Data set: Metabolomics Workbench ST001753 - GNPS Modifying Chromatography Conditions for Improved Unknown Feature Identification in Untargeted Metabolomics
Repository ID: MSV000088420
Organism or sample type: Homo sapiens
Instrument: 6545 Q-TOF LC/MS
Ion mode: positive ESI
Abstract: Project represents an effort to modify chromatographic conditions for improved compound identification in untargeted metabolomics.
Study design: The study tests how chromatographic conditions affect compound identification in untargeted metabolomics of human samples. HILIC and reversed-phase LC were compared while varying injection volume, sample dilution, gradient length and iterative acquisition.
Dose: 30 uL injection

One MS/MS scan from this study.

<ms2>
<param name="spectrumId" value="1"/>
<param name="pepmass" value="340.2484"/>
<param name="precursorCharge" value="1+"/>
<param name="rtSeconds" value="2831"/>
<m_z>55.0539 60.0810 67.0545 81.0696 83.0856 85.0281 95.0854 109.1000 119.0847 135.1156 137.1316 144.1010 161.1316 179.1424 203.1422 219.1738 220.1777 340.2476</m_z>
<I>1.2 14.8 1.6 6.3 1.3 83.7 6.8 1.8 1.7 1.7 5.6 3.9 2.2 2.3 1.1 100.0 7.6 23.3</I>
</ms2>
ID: acylcarnitine; CAR 12:2; C19H33NO4; [M+H]+.
Peaks:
60.0810 C3H10N+
81.0696 C6H9+
85.0281 C4H5O2+
95.0854 C7H11+
137.1316 C10H17+
219.1738 C15H23O+
340.2476 C19H34NO4+ precursor
